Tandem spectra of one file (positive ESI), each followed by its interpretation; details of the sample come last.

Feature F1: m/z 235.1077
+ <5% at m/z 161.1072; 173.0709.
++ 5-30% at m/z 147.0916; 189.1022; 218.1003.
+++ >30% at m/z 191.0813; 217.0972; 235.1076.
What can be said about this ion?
Ion formula C12H15N2O3+; adduct and structure open. (p = 1.00). Retention 173 s.
Peaks: 147.0916 C9H11N2+ loss of C3H4O3; 161.1072 C10H13N2+ loss of C2H2O3; 173.0709 C10H9N2O+ loss of C2H6O2; 189.1022 C11H13N2O+ loss of CH2O2; 191.0813 C10H11N2O2+ loss of C2H4O; 217.0972 C12H13N2O2+ loss of H2O; 235.1076 C12H15N2O3+ (precursor)

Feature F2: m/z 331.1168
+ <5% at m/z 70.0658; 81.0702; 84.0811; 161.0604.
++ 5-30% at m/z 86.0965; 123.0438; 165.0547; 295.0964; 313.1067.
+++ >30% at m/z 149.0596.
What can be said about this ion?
Ion C18H19O6+, likely [M+H]+ of C18H18O6; structure open. Likely class: Furanoid lignans. (p = 0.98). Retention 180 s.
Peaks: 81.0702 C6H9+; 123.0438 C7H7O2+; 149.0596 C9H9O2+; 161.0604 C10H9O2+; 165.0547 C9H9O3+; 295.0964 C18H15O4+ loss of 2 H2O; 313.1067 C18H17O5+ loss of H2O
Chance of each structure for C18H18O6 [M+H]+: 0.13 3,4-bis[(3,4-dihydroxyphenyl)methyl]oxolan-2-one, O=C1OCC(Cc2ccc(O)c(O)c2)C1Cc1ccc(O)c(O)c1; 0.06 O=C1OCC(Cc2cc(O)cc(O)c2)C1Cc1cc(O)cc(O)c1 (in silico); 0.81 not listed

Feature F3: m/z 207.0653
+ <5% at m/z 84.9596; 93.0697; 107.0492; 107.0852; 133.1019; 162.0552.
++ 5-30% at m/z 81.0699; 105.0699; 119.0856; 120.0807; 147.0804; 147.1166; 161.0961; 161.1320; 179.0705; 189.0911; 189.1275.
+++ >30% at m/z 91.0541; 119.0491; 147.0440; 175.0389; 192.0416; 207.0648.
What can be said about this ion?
Ion formula C11H11O4+; adduct and structure open. Likely class: Cinnamic acids and derivatives. (p = 1.00). Retention 177 s.
Peaks: 91.0541 C7H7+; 93.0697 C7H9+; 105.0699 C8H9+; 107.0492 C7H7O+; 107.0852 C8H11+ loss of C3O4; 119.0491 C8H7O+ loss of C3H4O3; 119.0856 C9H11+ loss of C2O4; 147.0440 C9H7O2+ loss of C2H4O2; 175.0389 C10H7O3+ loss of CH4O; 179.0705 C10H11O3+ loss of CO; 192.0416 C10H8O4+•; 207.0648 C11H11O4+ (precursor)

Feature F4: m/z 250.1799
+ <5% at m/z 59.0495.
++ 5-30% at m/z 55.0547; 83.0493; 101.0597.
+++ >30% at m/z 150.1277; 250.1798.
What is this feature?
Ion formula C15H24NO2+; adduct and structure open. May be an in-source fragment. (p = 1.00). Retention 172 s.
Peaks: 55.0547 C4H7+; 59.0495 C3H7O+; 83.0493 C5H7O+; 101.0597 C5H9O2+; 150.1277 C10H16N+; 250.1798 C15H24NO2+ (precursor)

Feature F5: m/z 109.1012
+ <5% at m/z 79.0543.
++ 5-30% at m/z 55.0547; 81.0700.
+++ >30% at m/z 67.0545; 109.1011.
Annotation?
Ion formula C8H13+; adduct and structure open. May be an in-source fragment. (p = 1.00). Retention 177 s.
Peaks: 55.0547 C4H7+ loss of C4H6; 67.0545 C5H7+ loss of C3H6; 79.0543 C6H7+ loss of C2H6; 81.0700 C6H9+ loss of C2H4; 109.1011 C8H13+ (precursor)

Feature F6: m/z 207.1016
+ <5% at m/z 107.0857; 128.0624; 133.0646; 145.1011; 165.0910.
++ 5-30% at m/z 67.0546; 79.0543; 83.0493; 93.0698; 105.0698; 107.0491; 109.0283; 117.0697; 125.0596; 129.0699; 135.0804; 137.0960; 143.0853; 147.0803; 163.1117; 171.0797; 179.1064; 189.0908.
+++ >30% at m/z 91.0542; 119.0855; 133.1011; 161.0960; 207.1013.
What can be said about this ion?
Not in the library, but it fragments like 2-Methyl-3-methoxy-4-phenylbutyric acid (COC(Cc1ccccc1)C(C)C(=O)O) offset by -2.0157 = -H2. So [M+H]+ of C12H14O3. Treat the relationship as a lead only. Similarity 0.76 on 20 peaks. Retention 163 s.
Peaks: 67.0546 C5H7+; 79.0543 C6H7+; 83.0493 C5H7O+; 91.0542 C7H7+; 93.0698 C7H9+; 105.0698 C8H9+; 107.0491 C7H7O+; 107.0857 C8H11+; 117.0697 C9H9+ loss of C3H6O3; 119.0855 C9H11+ loss of C3H4O3; 129.0699 C10H9+ loss of C2H6O3; 133.1011 C10H13+ loss of C2H2O3; 143.0853 C11H11+ loss of CH2O2 + H2O; 145.1011 C11H13+ loss of CH2O3; 147.0803 C10H11O+ loss of C2H4O2; 161.0960 C11H13O+ loss of CH2O2; 163.1117 C11H15O+ loss of CO2; 165.0910 C10H13O2+ loss of C2H2O; 171.0797 C12H11O+ loss of 2 H2O; 179.1064 C11H15O2+ loss of CO; 189.0908 C12H13O2+ loss of H2O; 207.1013 C12H15O3+ (precursor)

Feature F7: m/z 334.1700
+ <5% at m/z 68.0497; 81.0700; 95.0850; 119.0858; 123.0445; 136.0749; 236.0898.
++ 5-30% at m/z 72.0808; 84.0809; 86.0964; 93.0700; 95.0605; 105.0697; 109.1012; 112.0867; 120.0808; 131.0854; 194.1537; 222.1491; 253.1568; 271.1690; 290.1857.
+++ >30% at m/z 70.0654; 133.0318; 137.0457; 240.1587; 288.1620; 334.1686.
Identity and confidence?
Ion C15H28NO5S+, likely [M+H]+ of C15H27NO5S; structure open. Likely class: Carboxylic acids and derivatives. (p = 0.95). Retention 177 s.
Peaks: 68.0497 C4H6N+; 70.0654 C4H8N+; 72.0808 C4H10N+; 81.0700 C6H9+; 84.0809 C5H10N+; 86.0964 C5H12N+; 93.0700 C7H9+; 95.0850 C7H11+; 105.0697 C8H9+; 109.1012 C8H13+; 119.0858 C9H11+; 120.0808 C8H10N+; 123.0445 C7H7O2+; 131.0854 C10H11+; 133.0318 C5H9O2S+; 136.0749 C8H10NO+; 194.1537 C12H20NO+; 222.1491 C13H20NO2+; 240.1587 C13H22NO3+ loss of C2H6O2S; 288.1620 C14H26NO3S+ loss of CH2O2; 334.1686 C15H28NO5S+ (precursor)
Chance of each structure for C15H27NO5S [M+H]+: 0.22 CSCCC(NC(=O)CCCCCCCCC(=O)O)C(=O)O (in silico); 0.78 not listed

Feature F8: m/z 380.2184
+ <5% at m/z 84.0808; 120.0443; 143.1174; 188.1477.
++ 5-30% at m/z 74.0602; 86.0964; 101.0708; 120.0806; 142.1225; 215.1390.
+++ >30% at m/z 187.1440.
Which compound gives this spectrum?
Ion C19H30N3O5+, likely [M+H]+ of C19H29N3O5; structure open. Likely class: Polypeptides. (p = 1.00). Retention 171 s.
Peaks: 74.0602 C3H8NO+; 84.0808 C5H10N+; 86.0964 C5H12N+; 101.0708 C4H9N2O+; 120.0443 C7H6NO+; 120.0806 C8H10N+; 142.1225 C8H16NO+; 143.1174 C7H15N2O+; 187.1440 C9H19N2O2+; 215.1390 C10H19N2O3+
Chance of each structure for C19H29N3O5 [M+H]+: 0.44 Thr-Ile-Phe, CCC(C)C(NC(=O)C(N)C(C)O)C(=O)NC(Cc1ccccc1)C(=O)O; 0.07 Thr-Leu-Phe, CC(C)CC(NC(=O)C(N)C(C)O)C(=O)NC(Cc1ccccc1)C(=O)O; 0.49 not listed

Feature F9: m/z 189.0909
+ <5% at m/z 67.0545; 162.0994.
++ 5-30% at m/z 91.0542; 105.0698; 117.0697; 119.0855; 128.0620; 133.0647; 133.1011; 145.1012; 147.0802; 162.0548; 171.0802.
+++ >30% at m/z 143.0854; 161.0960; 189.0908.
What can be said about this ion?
Ion formula C12H13O2+; adduct and structure open. (p = 1.00). Retention 164 s.
Peaks: 67.0545 C5H7+; 91.0542 C7H7+ loss of C5H6O2; 105.0698 C8H9+ loss of C4H4O2; 117.0697 C9H9+ loss of C3H4O2; 119.0855 C9H11+ loss of C3H2O2; 133.0647 C9H9O+ loss of C3H4O; 133.1011 C10H13+ loss of C2O2; 143.0854 C11H11+ loss of CH2O2; 145.1012 C11H13+ loss of CO2; 147.0802 C10H11O+ loss of C2H2O; 161.0960 C11H13O+ loss of CO; 171.0802 C12H11O+ loss of H2O; 189.0908 C12H13O2+ (precursor)

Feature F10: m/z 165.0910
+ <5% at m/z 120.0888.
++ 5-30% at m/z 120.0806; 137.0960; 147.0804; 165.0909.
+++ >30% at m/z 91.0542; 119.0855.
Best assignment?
Ion formula C10H13O2+; adduct and structure open. (p = 1.00). Retention 164 s.
Peaks: 91.0542 C7H7+ loss of C3H6O2; 119.0855 C9H11+ loss of CH2O2; 137.0960 C9H13O+ loss of CO; 147.0804 C10H11O+ loss of H2O; 165.0909 C10H13O2+ (precursor)

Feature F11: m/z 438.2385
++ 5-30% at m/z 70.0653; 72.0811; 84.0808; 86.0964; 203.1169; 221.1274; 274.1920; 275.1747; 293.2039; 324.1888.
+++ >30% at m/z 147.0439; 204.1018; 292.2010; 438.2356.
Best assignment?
Formula C25H31N3O4, ion [M+H]+. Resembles Dicoumaroyl Spermidine (O=C(C=Cc1ccc(O)cc1)NCCCCNCCCNC(=O)C=Cc1ccc(O)cc1) but not peak for peak; possibly an isomer. (Benzenoids / Benzene and substituted derivatives). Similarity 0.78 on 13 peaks. Retention 182 s.
Peaks: 72.0811 C4H10N+; 147.0439 C9H7O2+; 203.1169 C12H15N2O+; 204.1018 C12H14NO2+; 221.1274 C12H17N2O2+; 274.1920 C16H24N3O+; 275.1747 C16H23N2O2+; 292.2010 C16H26N3O2+; 438.2356 C25H32N3O4+ (precursor)

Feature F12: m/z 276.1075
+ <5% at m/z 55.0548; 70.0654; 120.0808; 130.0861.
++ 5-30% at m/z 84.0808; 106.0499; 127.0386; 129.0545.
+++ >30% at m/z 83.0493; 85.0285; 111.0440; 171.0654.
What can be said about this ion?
Ion formula C11H18NO7+; adduct and structure open. (p = 0.99). Retention 171 s.
Peaks: 55.0548 C4H7+; 70.0654 C4H8N+; 83.0493 C5H7O+; 84.0808 C5H10N+; 85.0285 C4H5O2+; 106.0499 C3H8NO3+; 111.0440 C6H7O2+; 120.0808 C8H10N+; 127.0386 C6H7O3+; 129.0545 C6H9O3+; 130.0861 C6H12NO2+; 171.0654 C8H11O4+

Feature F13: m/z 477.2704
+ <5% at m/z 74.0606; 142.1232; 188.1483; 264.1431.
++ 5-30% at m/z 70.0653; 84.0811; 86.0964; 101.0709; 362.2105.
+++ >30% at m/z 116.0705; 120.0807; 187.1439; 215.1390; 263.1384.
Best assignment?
Ion C24H37N4O6+, likely [M+H]+ of C24H36N4O6; structure open. Likely class: Polypeptides. (p = 1.00). Retention 187 s.
Peaks: 70.0653 C4H8N+; 74.0606 C3H8NO+; 84.0811 C5H10N+; 86.0964 C5H12N+; 101.0709 C4H9N2O+; 116.0705 C5H10NO2+; 120.0807 C8H10N+; 142.1232 C8H16NO+; 187.1439 C9H19N2O2+; 215.1390 C10H19N2O3+; 263.1384 C14H19N2O3+
Chance of each structure for C24H36N4O6 [M+H]+: 0.19 CCC(C)C(NC(=O)C(N)C(C)O)C(=O)NC(Cc1ccccc1)C(=O)N1CCCC1C(=O)O (in silico); 0.03 CC(C)CC(NC(=O)C(N)C(C)O)C(=O)NC(Cc1ccccc1)C(=O)N1CCCC1C(=O)O (in silico); 0.78 not listed

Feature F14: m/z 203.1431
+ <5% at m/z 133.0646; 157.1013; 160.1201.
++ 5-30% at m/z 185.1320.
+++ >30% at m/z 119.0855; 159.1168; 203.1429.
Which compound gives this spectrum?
Ion formula C14H19O+; adduct and structure open. (p = 0.99). Retention 177 s.
Peaks: 119.0855 C9H11+ loss of C5H8O; 133.0646 C9H9O+ loss of C5H10; 157.1013 C12H13+ loss of C2H6O; 159.1168 C12H15+ loss of C2H4O; 185.1320 C14H17+ loss of H2O; 203.1429 C14H19O+ (precursor)

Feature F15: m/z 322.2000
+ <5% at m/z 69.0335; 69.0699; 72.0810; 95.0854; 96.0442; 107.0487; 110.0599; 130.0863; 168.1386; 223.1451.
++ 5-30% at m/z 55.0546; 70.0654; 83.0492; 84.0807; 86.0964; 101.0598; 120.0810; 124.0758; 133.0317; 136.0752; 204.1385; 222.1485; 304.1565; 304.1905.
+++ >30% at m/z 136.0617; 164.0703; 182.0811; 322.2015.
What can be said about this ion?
Ion formula C18H28NO4+; adduct and structure open. (p = 0.96). Retention 170 s.
Peaks: 55.0546 C4H7+; 69.0335 C4H5O+; 69.0699 C5H9+; 70.0654 C4H8N+; 72.0810 C4H10N+; 83.0492 C5H7O+; 84.0807 C5H10N+; 86.0964 C5H12N+; 95.0854 C7H11+; 96.0442 C5H6NO+; 101.0598 C5H9O2+; 107.0487 C7H7O+; 110.0599 C6H8NO+; 120.0810 C8H10N+; 124.0758 C7H10NO+; 130.0863 C6H12NO2+; 136.0752 C8H10NO+; 164.0703 C9H10NO2+; 168.1386 C10H18NO+; 182.0811 C9H12NO3+; 204.1385 C13H18NO+; 222.1485 C13H20NO2+; 304.1905 C18H26NO3+ loss of H2O; 322.2015 C18H28NO4+ (precursor)

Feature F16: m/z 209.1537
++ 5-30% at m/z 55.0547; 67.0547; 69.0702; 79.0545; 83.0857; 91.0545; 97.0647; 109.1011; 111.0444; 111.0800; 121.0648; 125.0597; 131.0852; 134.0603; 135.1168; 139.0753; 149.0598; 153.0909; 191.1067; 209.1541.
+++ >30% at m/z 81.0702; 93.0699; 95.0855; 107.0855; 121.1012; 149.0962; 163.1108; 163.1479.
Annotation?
Ion formula C13H21O2+; adduct and structure open. (p = 1.00). Retention 174 s.
Peaks: 55.0547 C4H7+; 67.0547 C5H7+; 69.0702 C5H9+; 79.0545 C6H7+; 81.0702 C6H9+; 83.0857 C6H11+; 91.0545 C7H7+; 93.0699 C7H9+; 95.0855 C7H11+; 97.0647 C6H9O+; 107.0855 C8H11+; 109.1011 C8H13+; 111.0444 C6H7O2+ loss of C7H14; 111.0800 C7H11O+ loss of C6H10O; 121.0648 C8H9O+ loss of C5H12O; 121.1012 C9H13+ loss of C4H8O2; 125.0597 C7H9O2+ loss of C6H12; 131.0852 C10H11+ loss of C3H10O2; 135.1168 C10H15+ loss of C3H6O2; 139.0753 C8H11O2+ loss of C5H10; 149.0962 C10H13O+ loss of C3H8O; 153.0909 C9H13O2+ loss of C4H8; 163.1108 C11H15O+ loss of C2H6O; 163.1479 C12H19+ loss of CH2O2; 209.1541 C13H21O2+ (precursor)

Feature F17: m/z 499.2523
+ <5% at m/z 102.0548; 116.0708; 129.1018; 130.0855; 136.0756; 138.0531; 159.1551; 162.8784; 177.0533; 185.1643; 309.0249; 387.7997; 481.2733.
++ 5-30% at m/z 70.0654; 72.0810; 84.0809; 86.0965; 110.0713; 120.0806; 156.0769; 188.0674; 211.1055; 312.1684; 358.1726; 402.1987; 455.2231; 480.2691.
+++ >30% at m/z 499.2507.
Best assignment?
Ion C24H36N4NaO6+, likely [M+Na]+ of C24H36N4O6; structure open. (p = 0.95). Retention 188 s.
Peaks: 70.0654 C4H8N+; 72.0810 C4H10N+; 84.0809 C5H10N+; 86.0965 C5H12N+; 102.0548 C4H8NO2+; 110.0713 C5H8N3+; 116.0708 C5H10NO2+; 120.0806 C8H10N+; 129.1018 C6H13N2O+; 130.0855 C6H12NO2+; 136.0756 C8H10NO+; 138.0531 C5H9NNaO2+; 156.0769 C6H10N3O2+; 185.1643 C10H21N2O+; 211.1055 C8H16N2NaO3+; 312.1684 C16H23N3NaO2+; 358.1726 C17H25N3NaO4+; 402.1987 C19H29N3NaO5+ loss of C5H7NO; 499.2507 C24H36N4NaO6+ (precursor)
Chance of each structure for C24H36N4O6 [M+Na]+: 0.10 CCC(C)C(N)C(=O)NC(C(=O)NC(Cc1ccccc1)C(=O)N1CCCC1C(=O)O)C(C)O (in silico); 0.04 CCC(C)C(NC(=O)C(N)C(C)O)C(=O)NC(Cc1ccccc1)C(=O)N1CCCC1C(=O)O (in silico); 0.86 not listed

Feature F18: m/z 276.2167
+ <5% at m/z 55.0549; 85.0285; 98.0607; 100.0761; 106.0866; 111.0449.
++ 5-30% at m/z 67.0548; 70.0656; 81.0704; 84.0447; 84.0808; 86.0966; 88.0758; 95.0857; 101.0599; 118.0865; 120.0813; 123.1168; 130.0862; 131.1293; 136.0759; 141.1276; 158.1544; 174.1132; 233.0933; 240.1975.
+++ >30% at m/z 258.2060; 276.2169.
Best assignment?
Best ion formula, uncertain: C14H30NO4+. (p = 0.66). Retention 164 s.
Peaks: 55.0549 C4H7+; 67.0548 C5H7+; 70.0656 C4H8N+; 81.0704 C6H9+; 84.0447 C4H6NO+; 84.0808 C5H10N+; 85.0285 C4H5O2+; 86.0966 C5H12N+; 88.0758 C4H10NO+; 95.0857 C7H11+; 98.0607 C5H8NO+; 100.0761 C5H10NO+; 101.0599 C5H9O2+; 106.0866 C4H12NO2+; 111.0449 C6H7O2+; 118.0865 C5H12NO2+; 120.0813 C8H10N+; 123.1168 C9H15+; 130.0862 C6H12NO2+; 136.0759 C8H10NO+; 141.1276 C9H17O+; 158.1544 C9H20NO+; 174.1132 C8H16NO3+; 258.2060 C14H28NO3+ loss of H2O; 276.2169 C14H30NO4+ (precursor)

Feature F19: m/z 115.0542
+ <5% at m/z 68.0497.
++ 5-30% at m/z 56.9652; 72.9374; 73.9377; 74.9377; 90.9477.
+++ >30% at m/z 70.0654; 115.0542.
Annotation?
No confident match or formula. Retention 164 s.

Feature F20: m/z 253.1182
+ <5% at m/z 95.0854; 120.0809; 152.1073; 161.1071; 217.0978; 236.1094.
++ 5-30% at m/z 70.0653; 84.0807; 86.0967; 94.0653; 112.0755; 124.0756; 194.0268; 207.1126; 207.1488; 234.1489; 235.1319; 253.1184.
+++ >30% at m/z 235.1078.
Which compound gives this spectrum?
Ion C12H17N2O4+, likely [M+H]+ of C12H16N2O4; structure open. (p = 0.73). Retention 169 s.
Peaks: 70.0653 C4H8N+; 84.0807 C5H10N+; 86.0967 C5H12N+; 94.0653 C6H8N+; 95.0854 C7H11+; 112.0755 C6H10NO+; 120.0809 C8H10N+; 124.0756 C7H10NO+; 152.1073 C9H14NO+; 161.1071 C10H13N2+ loss of C2H4O4; 207.1126 C11H15N2O2+ loss of CH2O2; 217.0978 C12H13N2O2+ loss of 2 H2O; 235.1078 C12H15N2O3+ loss of H2O; 253.1184 C12H17N2O4+ (precursor)
Chance of each structure for C12H16N2O4 [M+H]+: 0.44 3-ethyl-2,5-pyrazinedipropanoic acid, CCc1nc(CCC(=O)O)cnc1CCC(=O)O; 0.07 Cc1nc(CCC(=O)O)c(C)nc1CCC(=O)O; 0.04 O=C(O)CCCc1cnc(CCCC(=O)O)cn1 (in silico); 0.45 not listed

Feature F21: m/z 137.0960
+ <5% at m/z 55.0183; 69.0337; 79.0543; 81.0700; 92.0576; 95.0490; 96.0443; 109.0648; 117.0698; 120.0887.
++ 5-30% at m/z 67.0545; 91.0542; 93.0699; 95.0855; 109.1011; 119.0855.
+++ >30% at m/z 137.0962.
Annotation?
Ion formula C9H13O+; adduct and structure open. (p = 0.99). Retention 164 s.
Peaks: 55.0183 C3H3O+ loss of C6H10; 67.0545 C5H7+ loss of C4H6O; 69.0337 C4H5O+ loss of C5H8; 79.0543 C6H7+ loss of C3H6O; 81.0700 C6H9+ loss of C3H4O; 91.0542 C7H7+ loss of C2H6O; 93.0699 C7H9+ loss of C2H4O; 95.0490 C6H7O+ loss of C3H6; 95.0855 C7H11+ loss of C2H2O; 109.0648 C7H9O+ loss of C2H4; 109.1011 C8H13+ loss of CO; 119.0855 C9H11+ loss of H2O; 137.0962 C9H13O+ (precursor)

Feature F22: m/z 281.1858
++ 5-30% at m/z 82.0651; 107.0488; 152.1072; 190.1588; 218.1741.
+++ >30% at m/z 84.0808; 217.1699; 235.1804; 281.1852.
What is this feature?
Best ion formula, uncertain: C15H25N2O3+. (p = 0.62). Retention 181 s.
Peaks: 82.0651 C5H8N+; 84.0808 C5H10N+; 107.0488 C7H7O+; 152.1072 C9H14NO+; 190.1588 C13H20N+ loss of C2H5NO3; 217.1699 C14H21N2+ loss of CH2O2 + H2O; 235.1804 C14H23N2O+ loss of CH2O2; 281.1852 C15H25N2O3+ (precursor)

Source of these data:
Species: Mus musculus
Mass spectrometer: Q Exactive
Sleep: sleep deprivation
Material: stool
Extract: methanol-water (1:1)
Strain: C57BL/6N
Latitude and longitude as deposited: 42.06 N, 87.67 W
Method: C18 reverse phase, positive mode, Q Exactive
Treatment: MV
Time: post stress
Study: ONR Primary - Stool
Repository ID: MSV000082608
